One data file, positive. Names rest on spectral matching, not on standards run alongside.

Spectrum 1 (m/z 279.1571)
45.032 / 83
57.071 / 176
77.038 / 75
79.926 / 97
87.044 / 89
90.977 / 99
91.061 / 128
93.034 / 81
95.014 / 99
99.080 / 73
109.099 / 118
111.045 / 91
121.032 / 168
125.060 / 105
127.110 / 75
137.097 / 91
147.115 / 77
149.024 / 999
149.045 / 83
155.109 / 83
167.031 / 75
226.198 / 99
Likely formula C16H22O4 ([M+H]+, ion C16H23O4+). Class: Benzene and substituted derivatives. Confidence 0.92. Observed at 25.9 min.
Peaks:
- 149.024 = C8H5O3+ (C8H18O lost)
- 137.097 = C9H13O+ (C7H10O3 lost)
- 125.060 = C7H9O2+ (C9H14O2 lost)
- 99.080 = C6H11O+ (C10H12O3 lost)
- 93.034 = C6H5O+ (C10H18O3 lost)
- 87.044 = C4H7O2+ (C12H16O2 lost)
- 77.038 = C6H5+
- 57.071 = C4H9+
Structure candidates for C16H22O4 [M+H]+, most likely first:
- Diisobutyl phthalate, CC(C)COC(=O)c1ccccc1C(=O)OCC(C)C 0.10
- Octyl hydrogen phthalate, CCCCCCCCOC(=O)c1ccccc1C(=O)O 0.04
- Dibutyl phthalate, CCCCOC(=O)c1ccccc1C(=O)OCCCC 0.04
- something else 0.82

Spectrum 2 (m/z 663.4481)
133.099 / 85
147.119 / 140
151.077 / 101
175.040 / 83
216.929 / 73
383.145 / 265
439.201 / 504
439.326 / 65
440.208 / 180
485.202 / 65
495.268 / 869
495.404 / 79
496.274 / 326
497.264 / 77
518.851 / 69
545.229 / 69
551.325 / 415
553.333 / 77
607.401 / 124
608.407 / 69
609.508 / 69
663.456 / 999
Unassigned. Observed at 21.9 min.

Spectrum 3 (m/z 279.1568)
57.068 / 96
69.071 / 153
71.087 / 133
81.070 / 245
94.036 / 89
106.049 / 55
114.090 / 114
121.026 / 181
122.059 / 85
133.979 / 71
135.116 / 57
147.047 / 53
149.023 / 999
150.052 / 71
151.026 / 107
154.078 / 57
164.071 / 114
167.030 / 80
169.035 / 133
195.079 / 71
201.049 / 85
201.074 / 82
Likely formula C16H22O4 ([M+H]+, ion C16H23O4+). Class: Benzene and substituted derivatives. Confidence 0.95. Observed at 23.5 min.
Peaks:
- 149.023 = C8H5O3+ (C8H18O lost)
- 135.116 = C10H15+ (C6H8O4 lost)
- 81.070 = C6H9+ (C10H14O4 lost)
Structure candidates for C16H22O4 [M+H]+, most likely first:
- Octyl hydrogen phthalate, CCCCCCCCOC(=O)c1ccccc1C(=O)O 0.19
- Diisobutyl phthalate, CC(C)COC(=O)c1ccccc1C(=O)OCC(C)C 0.09
- Dibutyl phthalate, CCCCOC(=O)c1ccccc1C(=O)OCCCC 0.06
- something else 0.66

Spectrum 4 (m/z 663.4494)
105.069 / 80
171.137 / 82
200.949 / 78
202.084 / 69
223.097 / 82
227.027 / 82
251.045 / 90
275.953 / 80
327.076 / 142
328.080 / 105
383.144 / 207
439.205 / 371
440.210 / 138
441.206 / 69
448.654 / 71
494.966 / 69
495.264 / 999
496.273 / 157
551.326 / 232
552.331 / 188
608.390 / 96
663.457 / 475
Likely formula C42H63O4P ([M+H]+, ion C42H64O4P+). Confidence 0.91. Observed at 25.0 min.
Peaks:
- 663.457 = C42H64O4P+ (precursor)
- 551.326 = C34H48O4P+ (C8H16 lost)
- 496.273 = C30H41O4P+•
- 495.264 = C30H40O4P+ (C12H24 lost)
- 327.076 = C18H16O4P+
- 251.045 = C12H12O4P+
- 105.069 = C8H9+
Structure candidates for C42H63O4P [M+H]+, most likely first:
- Tris(2,4-di-tert-butylphenyl)phosphate, CC(C)(C)c1ccc(OP(=O)(Oc2ccc(C(C)(C)C)cc2C(C)(C)C)Oc2ccc(C(C)(C)C)cc2C(C)(C)C)c(C(C)(C)C)c1 0.32
- something else 0.68

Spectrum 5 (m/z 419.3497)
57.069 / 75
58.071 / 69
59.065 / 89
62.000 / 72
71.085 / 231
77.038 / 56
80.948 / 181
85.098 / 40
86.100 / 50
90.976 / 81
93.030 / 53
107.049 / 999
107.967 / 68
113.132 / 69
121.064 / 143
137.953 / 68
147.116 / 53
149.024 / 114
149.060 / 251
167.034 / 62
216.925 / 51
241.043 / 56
Likely formula C27H46O3 ([M+H]+, ion C27H47O3+). Confidence 0.94. Observed at 26.5 min.
Peaks:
- 149.060 = C9H9O2+
- 147.116 = C11H15+
- 121.064 = C8H9O+
- 113.132 = C8H17+
- 107.049 = C7H7O+
- 77.038 = C6H5+
- 71.085 = C5H11+
- 57.069 = C4H9+
Structure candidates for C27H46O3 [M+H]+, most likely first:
- octadecyl 3-(4-hydroxyphenyl)propanoate, CCCCCCCCCCCCCCCCCCOC(=O)CCc1ccc(O)cc1 0.51
- something else 0.49

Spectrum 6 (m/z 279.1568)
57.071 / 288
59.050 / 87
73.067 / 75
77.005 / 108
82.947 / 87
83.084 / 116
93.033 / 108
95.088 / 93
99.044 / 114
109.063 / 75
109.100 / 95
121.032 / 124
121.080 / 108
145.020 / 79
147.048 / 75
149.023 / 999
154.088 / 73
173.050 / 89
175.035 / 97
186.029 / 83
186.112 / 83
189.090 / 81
Likely formula C16H22O4 ([M+H]+, ion C16H23O4+). Class: Benzene and substituted derivatives. Confidence 0.90. Observed at 24.0 min.
Peaks:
- 189.090 = C12H13O2+ (C4H10O2 lost)
- 149.023 = C8H5O3+ (C8H18O lost)
- 109.100 = C8H13+ (C8H10O4 lost)
- 99.044 = C5H7O2+ (C11H16O2 lost)
- 93.033 = C6H5O+ (C10H18O3 lost)
- 83.084 = C6H11+ (C10H12O4 lost)
- 57.071 = C4H9+
Structure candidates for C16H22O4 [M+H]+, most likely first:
- Diisobutyl phthalate, CC(C)COC(=O)c1ccccc1C(=O)OCC(C)C 0.11
- Dibutyl phthalate, CCCCOC(=O)c1ccccc1C(=O)OCCCC 0.07
- Octyl hydrogen phthalate, CCCCCCCCOC(=O)c1ccccc1C(=O)O 0.04
- something else 0.78

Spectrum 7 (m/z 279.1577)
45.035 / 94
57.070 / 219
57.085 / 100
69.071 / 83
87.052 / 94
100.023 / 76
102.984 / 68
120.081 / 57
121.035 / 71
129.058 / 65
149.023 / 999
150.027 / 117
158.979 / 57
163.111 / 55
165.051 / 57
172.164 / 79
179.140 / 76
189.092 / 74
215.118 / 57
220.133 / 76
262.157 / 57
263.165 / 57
Composition C16H23O4+; not identified further. Class: Benzene and substituted derivatives. Confidence 1.00. Observed at 23.1 min.
Peaks:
- 163.111 = C11H15O+ (C5H8O3 lost)
- 149.023 = C8H5O3+ (C8H18O lost)
- 57.070 = C4H9+
Structure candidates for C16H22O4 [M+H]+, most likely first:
- Diisobutyl phthalate, CC(C)COC(=O)c1ccccc1C(=O)OCC(C)C 0.10
- Dibutyl phthalate, CCCCOC(=O)c1ccccc1C(=O)OCCCC 0.04
- something else 0.86

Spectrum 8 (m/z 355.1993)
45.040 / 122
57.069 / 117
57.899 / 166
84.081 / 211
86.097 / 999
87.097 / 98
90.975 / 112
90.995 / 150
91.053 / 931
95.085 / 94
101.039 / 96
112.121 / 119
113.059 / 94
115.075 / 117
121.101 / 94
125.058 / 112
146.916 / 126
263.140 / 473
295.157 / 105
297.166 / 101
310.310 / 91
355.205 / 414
Composition C21H27N2O3+; not identified further. Confidence 0.96. Observed at 22.9 min.
Peaks:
- 355.205 = C21H27N2O3+ (precursor)
- 295.157 = C19H21NO2+•
- 121.101 = C9H13+
- 115.075 = C6H11O2+
- 113.059 = C6H9O2+
- 95.085 = C7H11+
- 91.053 = C7H7+
- 86.097 = C5H12N+
- 84.081 = C5H10N+

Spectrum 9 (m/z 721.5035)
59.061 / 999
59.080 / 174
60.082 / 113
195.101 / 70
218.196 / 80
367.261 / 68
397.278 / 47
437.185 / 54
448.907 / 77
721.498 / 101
No confident match or formula. Observed at 23.0 min.

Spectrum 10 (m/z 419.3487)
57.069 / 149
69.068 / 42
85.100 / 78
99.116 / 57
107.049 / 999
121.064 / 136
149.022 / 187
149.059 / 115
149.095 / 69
Likely formula C27H46O3 ([M+H]+, ion C27H47O3+). Confidence 0.95. Observed at 22.5 min.
Peaks:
- 149.059 = C9H9O2+
- 121.064 = C8H9O+
- 107.049 = C7H7O+
- 99.116 = C7H15+
- 85.100 = C6H13+
- 57.069 = C4H9+
Structure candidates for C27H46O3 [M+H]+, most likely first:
- octadecyl 3-(4-hydroxyphenyl)propanoate, CCCCCCCCCCCCCCCCCCOC(=O)CCc1ccc(O)cc1 0.54
- 3-(4-octadecoxyphenyl)propanoic acid, CCCCCCCCCCCCCCCCCCOc1ccc(CCC(=O)O)cc1 0.05
- something else 0.41

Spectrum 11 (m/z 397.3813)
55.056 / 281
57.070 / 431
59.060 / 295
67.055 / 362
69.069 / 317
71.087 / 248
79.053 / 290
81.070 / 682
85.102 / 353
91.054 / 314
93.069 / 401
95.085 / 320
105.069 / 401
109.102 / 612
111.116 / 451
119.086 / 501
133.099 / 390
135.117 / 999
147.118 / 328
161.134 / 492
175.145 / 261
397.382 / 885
Composition C29H49+; not identified further. Confidence 0.91. Observed at 22.3 min.
Peaks:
- 397.382 = C29H49+ (precursor)
- 135.117 = C10H15+
- 119.086 = C9H11+
- 111.116 = C8H15+
- 109.102 = C8H13+
- 105.069 = C8H9+
- 95.085 = C7H11+
- 93.069 = C7H9+
- 91.054 = C7H7+
- 85.102 = C6H13+
- 81.070 = C6H9+
- 79.053 = C6H7+
- 69.069 = C5H9+
- 67.055 = C5H7+
- 57.070 = C4H9+
Structure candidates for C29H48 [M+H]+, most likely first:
- C=CC1CCC2(C)C(=CCC3C2CCC2(C)C(C(C)CCCC(C)C)CCC32)C1 0.07
- 10-methyloctacosa-5,7,9,19,21,23-hexaene, CCCCC=CC=CC=CCCCCCCCCC(C)=CC=CC=CCCCC 0.04
- something else 0.89

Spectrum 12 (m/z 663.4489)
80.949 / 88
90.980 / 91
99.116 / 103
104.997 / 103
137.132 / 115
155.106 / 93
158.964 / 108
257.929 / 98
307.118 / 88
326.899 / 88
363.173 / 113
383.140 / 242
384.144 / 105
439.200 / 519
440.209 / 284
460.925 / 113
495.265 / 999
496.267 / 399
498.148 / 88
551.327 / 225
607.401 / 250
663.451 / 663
Likely formula C42H63O4P ([M+H]+, ion C42H64O4P+). Confidence 0.91. Observed at 26.1 min.
Peaks:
- 663.451 = C42H64O4P+ (precursor)
- 551.327 = C34H48O4P+ (C8H16 lost)
- 495.265 = C30H40O4P+ (C12H24 lost)
- 440.209 = C26H33O4P+•
- 439.200 = C26H32O4P+
- 383.140 = C22H24O4P+
- 363.173 = C27H23O+
- 137.132 = C10H17+
- 99.116 = C7H15+
Structure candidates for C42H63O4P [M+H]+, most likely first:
- Tris(2,4-di-tert-butylphenyl)phosphate, CC(C)(C)c1ccc(OP(=O)(Oc2ccc(C(C)(C)C)cc2C(C)(C)C)Oc2ccc(C(C)(C)C)cc2C(C)(C)C)c(C(C)(C)C)c1 0.22
- something else 0.78

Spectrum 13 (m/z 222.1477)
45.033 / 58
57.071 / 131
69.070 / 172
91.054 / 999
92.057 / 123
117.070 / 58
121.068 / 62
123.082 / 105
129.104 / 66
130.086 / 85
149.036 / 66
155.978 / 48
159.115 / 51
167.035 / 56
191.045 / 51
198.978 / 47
Composition C13H20NO2+; not identified further. Confidence 0.96. Observed at 21.7 min.
Peaks:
- 130.086 = C6H12NO2+ (C7H8 lost)
- 117.070 = C9H9+ (C4H11NO2 lost)
- 91.054 = C7H7+ (C6H13NO2 lost)
- 69.070 = C5H9+ (C8H11NO2 lost)
- 57.071 = C4H9+ (C9H11NO2 lost)
- 45.033 = C2H5O+ (C11H15NO lost)

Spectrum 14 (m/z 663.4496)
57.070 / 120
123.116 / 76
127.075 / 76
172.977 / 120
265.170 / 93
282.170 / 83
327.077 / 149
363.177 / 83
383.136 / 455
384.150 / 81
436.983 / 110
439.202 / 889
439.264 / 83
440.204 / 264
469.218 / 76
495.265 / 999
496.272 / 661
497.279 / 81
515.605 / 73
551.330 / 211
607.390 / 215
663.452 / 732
C42H63O4P, [M+H]+: Tris(2,4-di-tert-butylphenyl)phosphate or an isomer (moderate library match). CC(C)(C)c1ccc(OP(=O)(Oc2ccc(C(C)(C)C)cc2C(C)(C)C)Oc2ccc(C(C)(C)C)cc2C(C)(C)C)c(C(C)(C)C)c1. Class: Organic acids and derivatives > Organic phosphoric acids and derivatives. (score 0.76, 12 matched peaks). Observed at 23.1 min.
Peaks:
- 663.452 = C42H64O4P+ (precursor)
- 607.390 = C38H56O4P+ (C4H8 lost)
- 551.330 = C34H48O4P+ (C8H16 lost)
- 497.279 = C30H42O4P+ (C12H22 lost)
- 496.272 = C30H41O4P+•
- 495.265 = C30H40O4P+ (C12H24 lost)
- 439.202 = C26H32O4P+
- 327.077 = C18H16O4P+

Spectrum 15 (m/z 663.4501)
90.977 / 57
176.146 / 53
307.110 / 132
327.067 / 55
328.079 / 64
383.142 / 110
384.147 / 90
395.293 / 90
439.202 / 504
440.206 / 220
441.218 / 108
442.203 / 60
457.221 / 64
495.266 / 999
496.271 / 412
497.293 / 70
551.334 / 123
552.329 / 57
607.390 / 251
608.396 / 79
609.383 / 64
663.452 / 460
[M+H]+ of C42H63O4P. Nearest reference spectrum Tris(2,4-di-tert-butylphenyl)phosphate, CC(C)(C)c1ccc(OP(=O)(Oc2ccc(C(C)(C)C)cc2C(C)(C)C)Oc2ccc(C(C)(C)C)cc2C(C)(C)C)c(C(C)(C)C)c1; the fit is partial, so an isomer is as likely. Belongs to Organic acids and derivatives > Organic phosphoric acids and derivatives. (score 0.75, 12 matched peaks). Observed at 21.8 min.
Peaks:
- 663.452 = C42H64O4P+ (precursor)
- 607.390 = C38H56O4P+ (C4H8 lost)
- 495.266 = C30H40O4P+ (C12H24 lost)
- 439.202 = C26H32O4P+

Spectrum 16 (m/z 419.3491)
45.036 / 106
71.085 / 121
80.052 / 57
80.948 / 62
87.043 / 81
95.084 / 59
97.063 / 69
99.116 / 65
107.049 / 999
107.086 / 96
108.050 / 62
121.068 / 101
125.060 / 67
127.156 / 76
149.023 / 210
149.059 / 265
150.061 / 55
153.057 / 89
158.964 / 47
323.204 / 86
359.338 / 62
Composition C27H47O3+; not identified further. Confidence 0.93. Observed at 25.6 min.
Peaks:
- 149.059 = C9H9O2+
- 125.060 = C7H9O2+
- 107.086 = C8H11+
- 107.049 = C7H7O+
- 99.116 = C7H15+
- 87.043 = C4H7O2+
- 71.085 = C5H11+
Structure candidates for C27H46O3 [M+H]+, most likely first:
- 21-(4-hydroxyphenyl)henicosanoic acid, O=C(O)CCCCCCCCCCCCCCCCCCCCc1ccc(O)cc1 0.13
- octadecyl 3-(4-hydroxyphenyl)propanoate, CCCCCCCCCCCCCCCCCCOC(=O)CCc1ccc(O)cc1 0.05
- 3-(4-hydroxyphenyl)propyl octadecanoate, CCCCCCCCCCCCCCCCCC(=O)OCCCc1ccc(O)cc1 0.03
- something else 0.79

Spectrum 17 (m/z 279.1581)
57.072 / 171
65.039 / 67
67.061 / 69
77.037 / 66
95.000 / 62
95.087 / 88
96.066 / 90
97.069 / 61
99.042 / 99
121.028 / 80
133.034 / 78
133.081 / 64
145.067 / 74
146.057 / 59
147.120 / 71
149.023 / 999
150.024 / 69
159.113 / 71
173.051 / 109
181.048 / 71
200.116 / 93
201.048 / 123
Likely formula C16H22O4 ([M+H]+, ion C16H23O4+). Class: Benzene and substituted derivatives. Confidence 0.92. Observed at 22.1 min.
Peaks:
- 181.048 = C9H9O4+ (C7H14 lost)
- 149.023 = C8H5O3+ (C8H18O lost)
- 121.028 = C7H5O2+ (C9H18O2 lost)
- 65.039 = C5H5+
Structure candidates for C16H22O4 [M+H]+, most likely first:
- Dibutyl phthalate, CCCCOC(=O)c1ccccc1C(=O)OCCCC 0.35
- O=C1CCC2(CC1)OOC1(O2)C2CC3CC(C2)CC1C3 0.18
- Diisobutyl phthalate, CC(C)COC(=O)c1ccccc1C(=O)OCC(C)C 0.11
- Octyl hydrogen phthalate, CCCCCCCCOC(=O)c1ccccc1C(=O)O 0.04
- something else 0.32

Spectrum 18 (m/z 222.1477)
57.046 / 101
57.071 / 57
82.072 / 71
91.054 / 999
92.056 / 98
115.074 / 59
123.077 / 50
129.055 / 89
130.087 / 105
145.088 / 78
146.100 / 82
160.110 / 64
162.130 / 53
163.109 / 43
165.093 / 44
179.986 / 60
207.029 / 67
Composition C13H20NO2+; not identified further. Confidence 0.98. Observed at 25.4 min.
Peaks:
- 91.054 = C7H7+ (C6H13NO2 lost)

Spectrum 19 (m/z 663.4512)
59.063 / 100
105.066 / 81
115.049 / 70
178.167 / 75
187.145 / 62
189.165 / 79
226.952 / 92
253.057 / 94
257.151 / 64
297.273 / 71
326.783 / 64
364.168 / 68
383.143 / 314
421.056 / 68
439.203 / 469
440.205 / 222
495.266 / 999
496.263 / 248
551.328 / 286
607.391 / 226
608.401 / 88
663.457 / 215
Likely formula C42H63O4P ([M+H]+, ion C42H64O4P+). Confidence 0.91. Observed at 21.8 min.
Peaks:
- 663.457 = C42H64O4P+ (precursor)
- 607.391 = C38H56O4P+ (C4H8 lost)
- 551.328 = C34H48O4P+ (C8H16 lost)
- 495.266 = C30H40O4P+ (C12H24 lost)
- 439.203 = C26H32O4P+
Structure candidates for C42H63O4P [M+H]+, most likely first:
- Tris(2,4-di-tert-butylphenyl)phosphate, CC(C)(C)c1ccc(OP(=O)(Oc2ccc(C(C)(C)C)cc2C(C)(C)C)Oc2ccc(C(C)(C)C)cc2C(C)(C)C)c(C(C)(C)C)c1 0.33
- tris(2,6-ditert-butylphenyl) phosphate, CC(C)(C)c1cccc(C(C)(C)C)c1OP(=O)(Oc1c(C(C)(C)C)cccc1C(C)(C)C)Oc1c(C(C)(C)C)cccc1C(C)(C)C 0.05
- tris(2,5-ditert-butylphenyl) phosphate, CC(C)(C)c1ccc(C(C)(C)C)c(OP(=O)(Oc2cc(C(C)(C)C)ccc2C(C)(C)C)Oc2cc(C(C)(C)C)ccc2C(C)(C)C)c1 0.04
- something else 0.58

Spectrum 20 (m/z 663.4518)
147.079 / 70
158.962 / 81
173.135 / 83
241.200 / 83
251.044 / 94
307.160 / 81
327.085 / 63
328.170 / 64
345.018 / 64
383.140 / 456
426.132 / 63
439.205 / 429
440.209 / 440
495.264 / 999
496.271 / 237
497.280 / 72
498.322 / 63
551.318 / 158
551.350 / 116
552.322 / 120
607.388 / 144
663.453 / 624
Composition C42H64O4P+; not identified further. Confidence 0.95. Observed at 22.9 min.
Peaks:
- 663.453 = C42H64O4P+ (precursor)
- 607.388 = C38H56O4P+ (C4H8 lost)
- 497.280 = C30H42O4P+ (C12H22 lost)
- 496.271 = C30H41O4P+•
- 495.264 = C30H40O4P+ (C12H24 lost)
- 440.209 = C26H33O4P+•
- 383.140 = C22H24O4P+

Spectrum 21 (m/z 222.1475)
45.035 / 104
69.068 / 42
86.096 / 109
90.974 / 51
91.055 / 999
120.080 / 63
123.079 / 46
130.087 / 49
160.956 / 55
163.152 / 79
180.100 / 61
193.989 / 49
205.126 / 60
Composition C13H20NO2+; not identified further. Confidence 0.96. Observed at 22.6 min.
Peaks:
- 130.087 = C6H12NO2+ (C7H8 lost)
- 123.079 = C8H11O+ (C5H9NO lost)
- 120.080 = C8H10N+ (C5H10O2 lost)
- 91.055 = C7H7+ (C6H13NO2 lost)
- 86.096 = C5H12N+ (C8H8O2 lost)

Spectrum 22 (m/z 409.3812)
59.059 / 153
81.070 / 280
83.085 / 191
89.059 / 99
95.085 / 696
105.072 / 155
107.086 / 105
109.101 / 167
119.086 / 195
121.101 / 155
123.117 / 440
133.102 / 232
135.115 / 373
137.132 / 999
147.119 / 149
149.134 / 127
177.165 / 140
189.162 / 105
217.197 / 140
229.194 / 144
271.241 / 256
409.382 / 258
Composition C30H49+; not identified further. Confidence 0.97. Observed at 22.0 min.
Peaks:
- 409.382 = C30H49+ (precursor)
- 271.241 = C20H31+ (C10H18 lost)
- 229.194 = C17H25+ (C13H24 lost)
- 137.132 = C10H17+
- 133.102 = C10H13+
- 123.117 = C9H15+
- 121.101 = C9H13+
- 109.101 = C8H13+
- 95.085 = C7H11+
- 83.085 = C6H11+
- 81.070 = C6H9+

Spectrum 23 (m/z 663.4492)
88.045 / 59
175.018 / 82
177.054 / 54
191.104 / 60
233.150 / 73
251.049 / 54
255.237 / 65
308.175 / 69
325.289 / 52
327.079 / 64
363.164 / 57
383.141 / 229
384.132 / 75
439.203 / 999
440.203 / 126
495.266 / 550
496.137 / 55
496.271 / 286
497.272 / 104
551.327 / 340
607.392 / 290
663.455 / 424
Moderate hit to Tris(2,4-di-tert-butylphenyl)phosphate, CC(C)(C)c1ccc(OP(=O)(Oc2ccc(C(C)(C)C)cc2C(C)(C)C)Oc2ccc(C(C)(C)C)cc2C(C)(C)C)c(C(C)(C)C)c1; C42H63O4P as [M+H]+. The formula is firmer than the structure. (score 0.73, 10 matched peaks). Observed at 21.8 min.
Peaks:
- 663.455 = C42H64O4P+ (precursor)
- 607.392 = C38H56O4P+ (C4H8 lost)
- 551.327 = C34H48O4P+ (C8H16 lost)
- 496.271 = C30H41O4P+•
- 495.266 = C30H40O4P+ (C12H24 lost)
- 439.203 = C26H32O4P+
- 383.141 = C22H24O4P+

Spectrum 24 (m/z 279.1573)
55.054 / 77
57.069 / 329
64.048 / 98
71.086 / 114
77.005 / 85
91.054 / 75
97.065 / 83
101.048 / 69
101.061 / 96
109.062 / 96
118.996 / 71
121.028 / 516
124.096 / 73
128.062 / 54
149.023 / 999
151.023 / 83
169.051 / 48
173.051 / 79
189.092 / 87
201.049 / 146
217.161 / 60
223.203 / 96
Likely formula C16H22O4 ([M+H]+, ion C16H23O4+). Class: Benzene and substituted derivatives. Confidence 0.90. Observed at 25.5 min.
Peaks:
- 149.023 = C8H5O3+ (C8H18O lost)
- 121.028 = C7H5O2+ (C9H18O2 lost)
- 97.065 = C6H9O+ (C10H14O3 lost)
- 91.054 = C7H7+ (C9H16O4 lost)
- 71.086 = C5H11+
- 57.069 = C4H9+
- 55.054 = C4H7+
Structure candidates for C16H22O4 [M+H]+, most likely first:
- Octyl hydrogen phthalate, CCCCCCCCOC(=O)c1ccccc1C(=O)O 0.19
- Diisobutyl phthalate, CC(C)COC(=O)c1ccccc1C(=O)OCC(C)C 0.07
- Dibutyl phthalate, CCCCOC(=O)c1ccccc1C(=O)OCCCC 0.05
- something else 0.69

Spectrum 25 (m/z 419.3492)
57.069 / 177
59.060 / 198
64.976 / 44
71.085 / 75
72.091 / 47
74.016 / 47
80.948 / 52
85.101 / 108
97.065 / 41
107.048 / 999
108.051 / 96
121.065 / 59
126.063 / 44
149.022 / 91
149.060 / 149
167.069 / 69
Likely formula C27H46O3 ([M+H]+, ion C27H47O3+). Confidence 0.96. Observed at 21.9 min.
Peaks:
- 167.069 = C9H11O3+
- 149.060 = C9H9O2+
- 121.065 = C8H9O+
- 107.048 = C7H7O+
- 97.065 = C6H9O+
- 85.101 = C6H13+
- 71.085 = C5H11+
- 57.069 = C4H9+
Structure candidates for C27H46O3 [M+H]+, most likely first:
- octadecyl 3-(4-hydroxyphenyl)propanoate, CCCCCCCCCCCCCCCCCCOC(=O)CCc1ccc(O)cc1 0.34
- 3-(4-octadecoxyphenyl)propanoic acid, CCCCCCCCCCCCCCCCCCOc1ccc(CCC(=O)O)cc1 0.04
- something else 0.62

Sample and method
Sample origin: Nepenthes x ventrata
Mass spectrometer: Bruker Daltonics maXis series
Study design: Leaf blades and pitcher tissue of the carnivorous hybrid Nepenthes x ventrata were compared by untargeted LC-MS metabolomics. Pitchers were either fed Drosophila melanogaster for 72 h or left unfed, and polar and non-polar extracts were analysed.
Sample metadata: method: diluted 1:10 injection, positive mode; material: leaf blade; extract: non-polar (MTBE); time: 0 h; treatment: untreated (no prey)
Data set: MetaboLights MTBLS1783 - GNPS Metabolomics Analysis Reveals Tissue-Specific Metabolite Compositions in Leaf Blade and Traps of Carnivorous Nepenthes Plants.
Keywords: GNPS Metabolomics MetaboLights
